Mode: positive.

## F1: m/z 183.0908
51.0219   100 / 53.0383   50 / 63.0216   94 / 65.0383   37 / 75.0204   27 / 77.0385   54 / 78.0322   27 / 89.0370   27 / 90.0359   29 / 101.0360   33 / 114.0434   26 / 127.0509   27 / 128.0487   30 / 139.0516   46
C12H11N2+; most likely C12H10N2 as [M+H]+. No structure assigned. Estimated probability 0.96. Observed at 1.8 min.
Possible structures for C12H10N2 [M+H]+ (probability): 5,10-dihydrophenazine, c1ccc2c(c1)Nc1ccccc1N2: 0.16 | other: 0.84
Peaks: 51.0219 = C4H3+ loss of C8H8N2 | 53.0383 = C4H5+ loss of C8H6N2 | 63.0216 = C5H3+ loss of C7H8N2 | 65.0383 = C5H5+ loss of C7H6N2 | 77.0385 = C6H5+ loss of C6H6N2 | 78.0322 = C5H4N+ loss of C7H7N | 89.0370 = C7H5+ loss of C5H6N2 | 128.0487 = C9H6N+ loss of C3H5N

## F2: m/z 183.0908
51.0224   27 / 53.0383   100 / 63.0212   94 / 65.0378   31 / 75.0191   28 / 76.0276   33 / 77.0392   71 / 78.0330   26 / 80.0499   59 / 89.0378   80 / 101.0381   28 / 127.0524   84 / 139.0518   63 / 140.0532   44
C12H11N2+; most likely C12H10N2 as [M+H]+. No structure assigned. Estimated probability 0.95. Observed at 1.8 min.
Possible structures for C12H10N2 [M+H]+ (probability): 5,10-dihydrophenazine, c1ccc2c(c1)Nc1ccccc1N2: 0.19 | 9H-carbazol-3-amine, Nc1ccc2[nH]c3ccccc3c2c1: 0.04 | other: 0.77
Peaks: 51.0224 = C4H3+ loss of C8H8N2 | 53.0383 = C4H5+ loss of C8H6N2 | 63.0212 = C5H3+ loss of C7H8N2 | 65.0378 = C5H5+ loss of C7H6N2 | 77.0392 = C6H5+ loss of C6H6N2 | 78.0330 = C5H4N+ loss of C7H7N | 80.0499 = C5H6N+ loss of C7H5N | 89.0378 = C7H5+ loss of C5H6N2 | 101.0381 = C8H5+ loss of C4H6N2 | 127.0524 = C10H7+ loss of C2H4N2

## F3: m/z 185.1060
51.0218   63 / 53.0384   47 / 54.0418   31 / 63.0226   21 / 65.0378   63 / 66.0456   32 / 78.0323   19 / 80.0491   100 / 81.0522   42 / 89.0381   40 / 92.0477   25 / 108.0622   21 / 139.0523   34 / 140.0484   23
C12H13N2+; most likely C12H12N2 as [M+H]+. No structure assigned. Estimated probability 0.98. Observed at 1.9 min.
Peaks: 51.0218 = C4H3+ loss of C8H10N2 | 53.0384 = C4H5+ loss of C8H8N2 | 63.0226 = C5H3+ loss of C7H10N2 | 65.0378 = C5H5+ loss of C7H8N2 | 78.0323 = C5H4N+ loss of C7H9N | 80.0491 = C5H6N+ loss of C7H7N | 89.0381 = C7H5+ loss of C5H8N2 | 92.0477 = C6H6N+ loss of C6H7N | 139.0523 = C11H7+ loss of CH6N2 | 140.0484 = C10H6N+ loss of C2H7N

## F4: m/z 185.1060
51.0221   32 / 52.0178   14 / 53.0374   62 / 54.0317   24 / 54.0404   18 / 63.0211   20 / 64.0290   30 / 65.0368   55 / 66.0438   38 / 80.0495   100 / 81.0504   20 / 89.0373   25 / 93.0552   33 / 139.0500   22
C12H13N2+; most likely C12H12N2 as [M+H]+. No structure assigned. Estimated probability 0.98. Observed at 1.9 min.
Peaks: 51.0221 = C4H3+ loss of C8H10N2 | 52.0178 = C3H2N+ loss of C9H11N | 53.0374 = C4H5+ loss of C8H8N2 | 63.0211 = C5H3+ loss of C7H10N2 | 65.0368 = C5H5+ loss of C7H8N2 | 80.0495 = C5H6N+ loss of C7H7N | 89.0373 = C7H5+ loss of C5H8N2

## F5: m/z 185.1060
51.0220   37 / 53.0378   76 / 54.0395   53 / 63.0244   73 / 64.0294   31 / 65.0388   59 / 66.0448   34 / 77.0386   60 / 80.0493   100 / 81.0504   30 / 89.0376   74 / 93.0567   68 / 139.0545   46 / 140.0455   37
The ion is C12H13N2+. Estimated probability 1.00. Observed at 1.9 min.
Peaks: 51.0220 = C4H3+ loss of C8H10N2 | 53.0378 = C4H5+ loss of C8H8N2 | 63.0244 = C5H3+ loss of C7H10N2 | 65.0388 = C5H5+ loss of C7H8N2 | 77.0386 = C6H5+ loss of C6H8N2 | 80.0493 = C5H6N+ loss of C7H7N | 89.0376 = C7H5+ loss of C5H8N2 | 139.0545 = C11H7+ loss of CH6N2

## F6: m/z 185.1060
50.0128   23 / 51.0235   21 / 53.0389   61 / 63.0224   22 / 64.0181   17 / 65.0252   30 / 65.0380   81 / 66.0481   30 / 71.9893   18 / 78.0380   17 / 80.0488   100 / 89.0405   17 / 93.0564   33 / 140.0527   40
C12H13N2+; most likely C12H12N2 as [M+H]+. No structure assigned. Estimated probability 0.95. Observed at 1.9 min.
Peaks: 51.0235 = C4H3+ loss of C8H10N2 | 53.0389 = C4H5+ loss of C8H8N2 | 63.0224 = C5H3+ loss of C7H10N2 | 64.0181 = C4H2N+ loss of C8H11N | 65.0380 = C5H5+ loss of C7H8N2 | 80.0488 = C5H6N+ loss of C7H7N

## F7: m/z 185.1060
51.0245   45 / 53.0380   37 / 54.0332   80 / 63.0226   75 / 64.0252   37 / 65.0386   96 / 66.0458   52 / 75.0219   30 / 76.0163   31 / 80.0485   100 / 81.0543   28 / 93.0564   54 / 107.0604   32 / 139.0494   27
The ion is C12H13N2+. Estimated probability 1.00. Observed at 1.9 min.
Peaks: 53.0380 = C4H5+ loss of C8H8N2 | 54.0332 = C3H4N+ loss of C9H9N | 63.0226 = C5H3+ loss of C7H10N2 | 65.0386 = C5H5+ loss of C7H8N2 | 80.0485 = C5H6N+ loss of C7H7N | 107.0604 = C6H7N2+ loss of C6H6

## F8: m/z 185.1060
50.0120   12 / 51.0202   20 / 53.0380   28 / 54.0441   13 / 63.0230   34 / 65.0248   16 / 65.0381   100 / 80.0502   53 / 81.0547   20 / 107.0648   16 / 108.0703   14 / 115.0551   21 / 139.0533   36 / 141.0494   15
C12H13N2+; most likely C12H12N2 as [M+H]+. No structure assigned. Estimated probability 0.95. Observed at 1.9 min.
Peaks: 53.0380 = C4H5+ loss of C8H8N2 | 63.0230 = C5H3+ loss of C7H10N2 | 65.0381 = C5H5+ loss of C7H8N2 | 80.0502 = C5H6N+ loss of C7H7N | 115.0551 = C9H7+ loss of C3H6N2 | 139.0533 = C11H7+ loss of CH6N2

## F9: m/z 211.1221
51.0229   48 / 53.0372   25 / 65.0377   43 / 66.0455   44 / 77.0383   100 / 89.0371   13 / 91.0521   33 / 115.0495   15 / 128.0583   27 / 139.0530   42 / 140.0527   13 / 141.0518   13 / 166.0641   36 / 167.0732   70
C14H15N2+; most likely C14H14N2 as [M+H]+. No structure assigned. Estimated probability 0.87. Observed at 2.0 min.
Possible structures for C14H14N2 [M+H]+ (probability): N,N-diphenylaziridin-1-amine, c1ccc(N(c2ccccc2)N2CC2)cc1: 0.07 | 2-ethenyl-1,1-diphenylhydrazine, C=CNN(c1ccccc1)c1ccccc1: 0.05 | other: 0.88
Peaks: 51.0229 = C4H3+ loss of C10H12N2 | 53.0372 = C4H5+ loss of C10H10N2 | 65.0377 = C5H5+ loss of C9H10N2 | 77.0383 = C6H5+ loss of C8H10N2 | 89.0371 = C7H5+ loss of C7H10N2 | 139.0530 = C11H7+ loss of C3H8N2 | 166.0641 = C12H8N+ loss of C2H7N

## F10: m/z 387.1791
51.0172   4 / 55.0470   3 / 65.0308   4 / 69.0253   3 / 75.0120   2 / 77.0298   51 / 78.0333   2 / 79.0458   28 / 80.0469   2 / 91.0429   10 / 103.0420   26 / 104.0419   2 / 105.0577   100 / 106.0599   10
No confident match or formula. Observed at 2.0 min.

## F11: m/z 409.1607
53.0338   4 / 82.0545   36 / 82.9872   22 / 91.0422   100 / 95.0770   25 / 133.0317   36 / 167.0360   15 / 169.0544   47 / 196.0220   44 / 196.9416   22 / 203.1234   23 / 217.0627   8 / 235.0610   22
Unknown. Observed at 2.1 min.

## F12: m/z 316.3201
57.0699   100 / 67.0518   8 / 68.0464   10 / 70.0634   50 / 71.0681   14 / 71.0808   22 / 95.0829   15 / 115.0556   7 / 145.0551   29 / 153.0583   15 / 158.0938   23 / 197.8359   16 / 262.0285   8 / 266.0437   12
The ion is C19H42NO2+. Class: Fatty Acyls. Estimated probability 0.94. Observed at 2.3 min.
Peaks: 57.0699 = C4H9+ | 70.0634 = C4H8N+

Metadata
Sample origin: Antarctic bacteria
Instrument: Agilent QTOF
Preparation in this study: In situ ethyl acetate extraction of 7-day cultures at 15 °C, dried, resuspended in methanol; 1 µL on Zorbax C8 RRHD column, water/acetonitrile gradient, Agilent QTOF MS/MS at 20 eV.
Run details: medium: ISP2
Study: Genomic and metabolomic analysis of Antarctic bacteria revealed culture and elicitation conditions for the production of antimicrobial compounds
